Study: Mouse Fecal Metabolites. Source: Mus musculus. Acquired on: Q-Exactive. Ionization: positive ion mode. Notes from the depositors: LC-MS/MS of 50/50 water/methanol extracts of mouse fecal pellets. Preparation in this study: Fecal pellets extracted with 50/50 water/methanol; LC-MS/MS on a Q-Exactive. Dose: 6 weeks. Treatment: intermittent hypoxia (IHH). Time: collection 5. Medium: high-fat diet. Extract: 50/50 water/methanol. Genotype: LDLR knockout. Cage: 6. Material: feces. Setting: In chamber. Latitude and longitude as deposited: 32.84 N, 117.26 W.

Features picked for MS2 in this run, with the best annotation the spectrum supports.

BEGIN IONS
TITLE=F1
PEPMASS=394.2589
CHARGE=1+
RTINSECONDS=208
267.174 100 C19H23O+
331.190 70 C20H27O4+ loss of C2H9NO
285.184 28 C19H25O2+
268.177 27
211.112 24 C15H15O+
332.193 22
313.179 18 C20H25O3+ loss of C2H11NO2
209.132 10 C16H17+
249.164 9 C19H21+
376.249 9 C22H34NO4+ loss of H2O
286.187 8
394.261 7 C22H36NO5+ precursor
271.120 6
187.112 6 C13H15O+
314.182 5
95.086 5 C7H11+
109.101 5 C8H13+
211.151 5
272.126 4
269.190 4 C19H25O+
212.116 4
107.086 4 C8H11+
END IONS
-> The ion is C22H36NO5+. Class: Prenol lipids.

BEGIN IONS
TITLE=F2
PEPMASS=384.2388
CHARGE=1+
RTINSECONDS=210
303.195 100 C19H27O3+ loss of CH7NO3
285.184 73 C19H25O2+ loss of CH9NO4
349.201 53 C20H29O5+ loss of H2O + NH3
331.195 48
95.086 46 C7H11+
107.086 42 C8H11+
119.087 40
165.094 38
93.071 36 C7H9+
257.194 35
81.071 34 C6H9+
121.103 33
147.118 33
321.213 33
69.071 32 C5H9+
86.097 32
126.023 32
167.109 30
199.152 30
105.071 30 C8H9+
145.103 29
180.105 29
END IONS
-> The ion is C20H34NO6+.

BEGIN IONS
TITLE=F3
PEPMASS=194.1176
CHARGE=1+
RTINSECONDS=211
194.118 100 C11H16NO2+ precursor
135.044 58 C8H7O2+ loss of C3H9N
58.066 16 C3H8N+
81.070 9 C6H9+
93.071 9 C7H9+
113.965 7
135.118 6
105.071 6 C8H9+ loss of C3H7NO2
67.055 5 C5H7+
133.103 5
137.098 5
149.134 5
136.049 5
91.055 5 C7H7+
107.086 5 C8H11+ loss of C3H5NO2
149.061 5 C9H9O2+ loss of C2H7N
131.087 5 C10H11+ loss of CH5NO2
107.050 4 C7H7O+ loss of C4H9NO
121.102 4 C9H13+ loss of C2H3NO2
109.959 4
147.118 3
161.061 3
END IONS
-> The ion is C11H16NO2+.
Candidates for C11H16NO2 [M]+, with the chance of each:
- 0.30 (4-carboxyphenyl)methyl-trimethylazanium, C[N+](C)(C)Cc1ccc(C(=O)O)cc1
- 0.70 something else

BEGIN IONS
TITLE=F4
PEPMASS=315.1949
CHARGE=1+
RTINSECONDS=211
315.195 100 C20H27O3+ precursor
145.101 51 C11H13+
269.189 38 C19H25O+ loss of CH2O2
109.101 24 C8H13+
297.225 20
271.209 18
251.179 17 C19H23+ loss of CH2O2 + H2O
147.080 16 C10H11O+
147.117 16 C11H15+
95.085 15 C7H11+
149.096 14 C10H13O+
253.195 13 C19H25+ loss of CH2O3
187.112 13 C13H15O+
211.149 12 C16H19+
193.122 12 C12H17O2+
107.085 11 C8H11+
175.112 10 C12H15O+
119.086 10 C9H11+
133.101 10 C10H13+
171.119 9
159.119 9
195.117 9 C15H15+
END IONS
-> The ion is C20H27O3+.

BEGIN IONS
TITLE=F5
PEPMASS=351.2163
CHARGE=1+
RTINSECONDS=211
333.205 100 C20H29O4+ loss of H2O
351.216 93 C20H31O5+ precursor
303.194 90 C19H27O3+ loss of CH4O2
269.189 63 C19H25O+ loss of CH6O4
287.205 45
315.194 36 C20H27O3+ loss of 2 H2O
257.189 36 C18H25O+ loss of C2H6O4
305.215 31
95.086 30 C7H11+
334.215 29
304.198 29
109.101 27 C8H13+
107.085 25 C8H11+
289.220 23
81.070 20 C6H9+
251.180 20 C19H23+
159.117 19 C12H15+
209.134 18
119.086 18 C9H11+
133.103 18
121.103 18
317.217 18
END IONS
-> C20H31O5+; most likely C20H30O5 as [M+H]+. No structure assigned.

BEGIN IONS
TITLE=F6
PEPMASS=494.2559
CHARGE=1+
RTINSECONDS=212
209.132 100 C16H17+
126.022 67 C2H8NO3S+
333.220 27 C24H29O+
210.136 20
351.232 19 C24H31O2+
476.246 16 C26H38NO5S+ loss of H2O
227.143 12 C16H19O+
155.086 9 C12H11+
173.096 8 C12H13O+
208.064 8 C7H14NO4S+
197.133 8 C15H17+
315.210 8 C24H27+
119.086 8 C9H11+
334.224 8
335.235 7 C24H31O+
352.235 7
199.148 6 C15H19+
478.261 6
183.117 6 C14H15+
477.249 6
157.101 5 C12H13+
95.085 5 C7H11+
END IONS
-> Level 3: related to the [M+H]+ ion of a known compound, CC(CCC(=O)NCCS(=O)(=O)O)C1CCC2C3C=CC4CC(=O)CCC4(C)C3CC(O)C12C, with -H2 (-2.0157 Da). (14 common, 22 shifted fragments) Formula C26H39NO6S, [M+H]+. Probably two fewer hydrogens (one more ring or double bond); the site is not known. The scaffold is a hypothesis.

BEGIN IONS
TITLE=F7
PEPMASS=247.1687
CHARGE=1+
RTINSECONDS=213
247.169 100 C16H23O2+ precursor
124.087 62
229.146 60
147.117 42 C11H15+
229.165 42
109.101 30 C8H13+
201.164 29 C15H21+ loss of CH2O2
230.151 28
123.044 27 C7H7O2+
95.086 24 C7H11+
81.070 23 C6H9+
165.130 20
123.117 19 C9H15+
123.080 19 C8H11O+
119.087 19
219.178 17
105.071 15 C8H9+
159.119 14
121.103 14
93.071 14 C7H9+
107.087 14 C8H11+
145.103 14
END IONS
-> The ion is C16H23O2+.

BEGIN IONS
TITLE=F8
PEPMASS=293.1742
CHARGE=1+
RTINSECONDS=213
247.169 100 C16H23O2+ loss of CH2O2
229.158 33 C16H21O+ loss of CH2O2 + H2O
248.172 20
201.164 12 C15H21+ loss of C2H4O4
95.085 11 C7H11+
109.102 9 C8H13+
219.174 8 C15H23O+ loss of C2H2O3
81.070 8 C6H9+
171.117 7 C13H15+
275.168 7
230.162 7
151.112 7 C10H15O+
107.086 7 C8H11+
173.096 6 C12H13O+
211.148 6 C16H19+ loss of CH6O4
277.220 6
119.086 6 C9H11+
123.080 6 C8H11O+
71.086 6 C5H11+
159.117 5 C12H15+
133.101 5 C10H13+
97.065 5 C6H9O+
END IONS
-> C17H25O4+; most likely C17H24O4 as [M+H]+. No structure assigned.
Candidates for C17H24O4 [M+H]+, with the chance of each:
- 0.40 Aquilarabietic acid K, CC1(C(=O)O)CCCC2(C)C3CCC(=O)CC3C(=O)CC12
- 0.06 CC1(C(=O)O)CCCC2(C)C1CCC13OC1C(=O)CCC23
- 0.05 CC1(C(=O)O)CCCC2(C)C1CCC1=CC(=O)CCC12O
- 0.49 something else

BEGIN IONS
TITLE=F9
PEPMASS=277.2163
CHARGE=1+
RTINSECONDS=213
213.164 100 C16H21+ loss of C2H8O2
93.070 90 C7H9+
81.070 75 C6H9+
231.174 74 C16H23O+ loss of C2H6O
277.220 72
107.085 53 C8H11+
105.070 49 C8H9+
121.101 47 C9H13+
157.103 46
95.085 46 C7H11+
259.173 45
79.054 44 C6H7+
131.086 39 C10H11+
149.133 37 C11H17+
109.101 37 C8H13+
67.054 37 C5H7+
135.117 35 C10H15+
147.117 34 C11H15+
119.085 31 C9H11+
133.101 30 C10H13+
91.055 29 C7H7+
149.025 28
END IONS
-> Formula only (level 4): ion C18H29O2+; adduct uncertain.

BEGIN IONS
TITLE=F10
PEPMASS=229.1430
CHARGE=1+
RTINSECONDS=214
147.117 100 C11H15+ loss of CH6O4
229.143 98 C12H21O4+ precursor
165.127 47 C11H17O+ loss of CH2O2 + H2O
81.070 26 C6H9+
175.112 22 C12H15O+ loss of 3 H2O
123.117 19 C9H15+
105.070 18 C8H9+
157.101 17 C12H13+ loss of H8O4
119.086 15 C9H11+
148.120 15
121.101 14 C9H13+
91.055 11 C7H7+
97.065 8 C6H9O+
193.125 8
107.086 8 C8H11+
67.054 8 C5H7+
166.133 7
133.101 6 C10H13+ loss of C2H8O4
93.070 5 C7H9+
95.086 5 C7H11+
109.065 5 C7H9O+
69.071 5 C5H9+
END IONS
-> The ion is C12H21O4+.

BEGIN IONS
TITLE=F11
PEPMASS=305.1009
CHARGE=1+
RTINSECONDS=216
107.049 100 C7H7O+
167.034 24 C8H7O4+
141.055 22 C7H9O3+
181.050 20 C9H9O4+
287.091 8 C16H15O5+ loss of H2O
108.052 8
182.118 8
180.102 6
185.045 6 C8H9O5+
165.055 6 C9H9O3+
259.096 5 C15H15O4+ loss of CH2O2
119.049 5 C8H7O+
147.044 5 C9H7O2+
137.060 4 C8H9O2+
END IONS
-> C16H17O6+; most likely C16H16O6 as [M+H]+. No structure assigned.
Candidates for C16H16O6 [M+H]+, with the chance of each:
- 0.23 COc1cc(O)c(C(=O)C(O)Cc2ccc(O)cc2)c(O)c1
- 0.09 COc1cc(O)cc(O)c1C(=O)C(O)Cc1ccc(O)cc1
- 0.68 something else

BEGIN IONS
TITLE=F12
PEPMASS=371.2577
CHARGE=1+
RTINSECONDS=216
353.247 100 C24H33O2+ loss of H2O
371.258 93 C24H35O3+ precursor
355.262 57
95.085 31 C7H11+
354.250 30
197.133 28 C15H17+
159.117 25 C12H15+
335.236 24 C24H31O+ loss of 2 H2O
211.148 23 C16H19+
213.164 18 C16H21+
145.101 18 C11H13+
157.101 15 C12H13+
119.086 15 C9H11+
133.101 15 C10H13+
107.085 15 C8H11+
147.117 14 C11H15+
81.070 14 C6H9+
105.070 13 C8H9+
311.200 13 C21H27O2+ loss of C3H8O
121.101 13 C9H13+
225.163 13 C17H21+
261.185 13 C17H25O2+
END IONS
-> The ion is C24H35O3+.

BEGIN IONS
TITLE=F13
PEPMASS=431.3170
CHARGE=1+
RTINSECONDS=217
413.305 100 C27H41O3+ loss of H2O
395.295 70 C27H39O2+ loss of 2 H2O
95.085 50 C7H11+
109.101 50 C8H13+
253.195 48 C19H25+
81.070 46 C6H9+
165.091 45 C10H13O2+
145.101 40 C11H13+
159.117 40 C12H15+
211.148 40 C16H19+
107.086 37 C8H11+
147.117 35 C11H15+
271.205 34 C19H27O+
121.101 33 C9H13+
166.095 31
414.310 31
255.210 31 C19H27+
396.297 28
69.070 27 C5H9+
133.101 27 C10H13+
119.086 27 C9H11+
99.080 26 C6H11O+
END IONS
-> The ion is C27H43O4+.

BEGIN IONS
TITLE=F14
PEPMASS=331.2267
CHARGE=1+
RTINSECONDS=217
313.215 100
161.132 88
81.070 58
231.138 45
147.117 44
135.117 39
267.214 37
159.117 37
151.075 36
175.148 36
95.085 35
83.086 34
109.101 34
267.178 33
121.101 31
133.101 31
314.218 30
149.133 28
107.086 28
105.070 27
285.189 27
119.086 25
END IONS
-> No confident match or formula.

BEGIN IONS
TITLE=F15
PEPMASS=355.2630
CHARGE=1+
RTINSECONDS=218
355.263 100 C24H35O2+ precursor
81.070 34 C6H9+
119.086 31 C9H11+
159.117 29 C12H15+
121.101 28 C9H13+
95.085 25 C7H11+
323.090 25
93.071 25 C7H9+
107.086 24 C8H11+
213.167 24
145.101 23 C11H13+
133.101 23 C10H13+
105.071 21 C8H9+
147.119 20
109.101 16 C8H13+
157.101 16 C12H13+
161.132 15 C12H17+
131.086 15 C10H11+
67.055 15 C5H7+
337.257 14
135.117 14 C10H15+
199.152 11
END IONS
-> The ion is C24H35O2+. Class: Steroids and steroid derivatives.

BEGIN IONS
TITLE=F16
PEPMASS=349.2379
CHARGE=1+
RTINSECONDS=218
107.049 100 C7H7O+
126.022 66
331.232 49
180.102 45
313.220 43
303.198 39 C19H27O3+ loss of C2H6O
81.070 38 C6H9+
285.189 36
161.132 35 C12H17+
159.117 33 C12H15+
149.132 31 C11H17+
331.194 31
109.101 29 C8H13+
147.117 28 C11H15+
269.189 27 C19H25O+ loss of C2H8O3
133.101 26 C10H13+
166.086 26
95.085 26 C7H11+
287.205 25
107.085 25 C8H11+
285.123 25
175.148 24 C13H19+
END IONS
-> The ion is C21H33O4+.
Candidates, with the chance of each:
- 0.23 Alfadolone, CC12CC(=O)C3C(CCC4CC(O)CCC43C)C1CCC2C(=O)CO as [M+H]+
- 0.07 CC(=O)C1(O)CCC2C3CCC4CC(O)CCC4(C)C3C(=O)CC21C as [M+H]+
- 0.05 5beta-dihydrocorticosterone, CC12CC(O)C3C(CCC4CC(=O)CCC43C)C1CCC2C(=O)CO as [M+H]+
- 0.04 CC12CCC(O)CC1CCC1C2C(O)CC2(C)C1CCC2(O)C(=O)CO as [M+H-H2O]+
- 0.61 something else

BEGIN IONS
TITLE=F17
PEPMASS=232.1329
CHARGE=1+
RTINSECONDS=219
204.138 100 C13H18NO+ loss of CO
205.142 19
232.133 15 C14H18NO2+ precursor
176.107 12 C11H14NO+ loss of C3H4O
219.071 10
189.115 7
134.060 3
END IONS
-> The ion is C14H18NO2+.

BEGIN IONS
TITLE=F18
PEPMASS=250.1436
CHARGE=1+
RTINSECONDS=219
204.138 100 C13H18NO+ loss of CH2O2
182.050 41
232.133 38 C14H18NO2+ loss of H2O
205.142 16
233.136 8
69.070 7 C5H9+
146.060 6 C9H8NO+
176.107 6 C11H14NO+ loss of C3H6O2
194.050 5
162.091 4 C10H12NO+ loss of C4H8O2
189.115 4
209.133 4
210.095 3
183.052 3
END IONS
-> The ion is C14H20NO3+.

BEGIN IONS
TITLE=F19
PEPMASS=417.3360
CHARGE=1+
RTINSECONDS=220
417.337 100 C27H45O3+ precursor
99.081 57 C6H11O+
81.070 55 C6H9+
167.070 31 C9H11O3+
109.101 31 C8H13+
127.112 27 C8H15O+
181.050 27
95.085 26 C7H11+
255.210 24 C19H27+
399.327 21 C27H43O2+ loss of H2O
69.070 21 C5H9+
159.117 21 C12H15+
107.086 19 C8H11+
133.101 18 C10H13+
121.101 18 C9H13+
147.117 17 C11H15+
271.205 17 C19H27O+
191.071 16 C11H11O3+
149.133 16 C11H17+
289.215 16 C19H29O2+
107.049 15 C7H7O+
93.070 15 C7H9+
END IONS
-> The ion is C27H45O3+.

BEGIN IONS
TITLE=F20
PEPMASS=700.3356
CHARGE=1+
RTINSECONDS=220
180.102 100 C10H14NO2+
410.174 50
303.169 44 C17H23N2O3+
285.159 35
243.149 34 C15H19N2O+
287.105 32
124.076 14 C7H10NO+
411.178 12
304.173 11
181.105 10
285.090 10
273.090 9
575.254 8
134.097 8 C9H12N+
286.163 7
205.134 7 C12H17N2O+
162.091 6 C10H12NO+
244.152 5
344.172 5
288.108 5
330.217 4 C19H28N3O2+
136.112 4 C9H14N+
END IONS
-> C35H50N5O8S+; most likely C35H49N5O8S as [M+H]+. No structure assigned.
Candidates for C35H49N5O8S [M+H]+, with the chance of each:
- 0.06 CCC1=C(C)C(Cc2[nH]c(Cc3[nH]c(CC4NC(=O)C(C)=C4CC)c(C)c3CCC(=O)O)c(CCC(=O)NCCS(=O)(=O)O)c2C)NC1=O (in silico)
- 0.05 CCC1=C(C)C(Cc2[nH]c(Cc3[nH]c(CC4NC(=O)C(C)=C4CC)c(C)c3CCC(=O)NCCS(=O)(=O)O)c(CCC(=O)O)c2C)NC1=O (in silico)
- 0.89 something else

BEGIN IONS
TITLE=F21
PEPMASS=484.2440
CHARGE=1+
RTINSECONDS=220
359.160 100 C19H23N2O5+
331.165 27 C18H23N2O4+
360.163 25
180.102 21 C10H14NO2+
166.086 14 C9H12NO2+
152.071 10 C8H10NO2+
303.170 8 C17H23N2O3+
194.082 7 C10H12NO3+
271.143 6 C16H19N2O2+
332.167 5
95.086 4 C7H11+
151.112 4
121.101 4
109.101 4
81.070 3
119.086 3
107.087 3
299.138 3
END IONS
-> C26H34N3O6+; most likely C26H33N3O6 as [M+H]+. No structure assigned.

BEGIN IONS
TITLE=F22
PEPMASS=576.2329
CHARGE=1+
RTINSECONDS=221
137.060 100 C8H9O2+
126.022 91 C2H8NO3S+
478.262 51 C26H40NO5S+ loss of H2O4S
335.236 50 C24H31O+
353.247 45 C24H33O2+
462.267 23 C22H40NO9+
301.070 22
208.064 21 C7H14NO4S+
159.117 20 C12H15+
337.252 19 C24H33O+
138.063 19
479.266 19
157.101 18 C12H13+
317.225 18 C24H29+
211.149 17 C16H19+
354.250 15
336.245 14
171.119 14 C10H19S+
460.259 13 C23H42NO4S2+
175.114 12 C9H19OS+
147.119 12
133.103 12
END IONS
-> The ion is C26H42NO9S2+.

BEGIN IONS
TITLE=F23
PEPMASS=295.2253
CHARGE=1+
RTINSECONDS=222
277.216 100 C18H29O2+ loss of H2O
81.070 79 C6H9+
71.086 74 C5H11+
151.112 70 C10H15O+
251.179 69
95.085 68 C7H11+
99.081 65 C6H11O+
93.070 64 C7H9+
125.096 59 C8H13O+
107.086 58 C8H11+
67.055 57 C5H7+
97.101 56 C7H13+
58.066 51
109.101 47 C8H13+
83.086 42 C6H11+
209.132 42
69.070 42 C5H9+
119.087 39
145.103 38
121.103 37
131.087 32
135.119 32
END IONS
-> The ion is C18H31O3+.

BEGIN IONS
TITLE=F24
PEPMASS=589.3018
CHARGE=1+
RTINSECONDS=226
464.218 100 C26H30N3O5+
465.224 76 C28H33O6+
466.232 58 C26H32N3O5+
299.138 46 C17H19N2O3+
348.207 44 C22H26N3O+
346.191 42 C22H24N3O+
589.302 35 C33H41N4O6+ precursor
406.212 28 C24H28N3O3+
333.183 19
421.236 18
392.197 16 C23H26N3O3+
343.165 15 C19H23N2O4+
349.210 12
347.194 11
301.153 10 C17H21N2O3+
405.204 10
407.215 8
447.215 7 C28H31O5+
422.239 5
467.235 5
334.186 5
393.199 4
END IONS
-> C33H41N4O6+; most likely C33H40N4O6 as [M+H]+. No structure assigned. Class: Tetrapyrroles and derivatives.

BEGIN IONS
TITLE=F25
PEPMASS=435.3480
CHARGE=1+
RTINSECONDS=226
125.096 100 C8H13O+
189.112 71 C9H17O4+
81.070 68 C6H9+
109.102 56 C8H13+
121.101 53 C9H13+
381.314 51 C27H41O+ loss of 3 H2O
95.086 50 C7H11+
107.087 49 C8H11+
159.117 49 C12H15+
107.049 43 C7H7O+
99.081 41 C6H11O+
85.065 38 C5H9O+
147.117 37 C11H15+
185.120 36
149.024 36 C8H5O3+
133.102 34 C10H13+
144.044 33
311.138 32
399.327 32 C27H43O2+ loss of 2 H2O
135.118 30
145.103 30
253.200 29
END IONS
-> The ion is C27H47O4+. Class: Steroids and steroid derivatives.
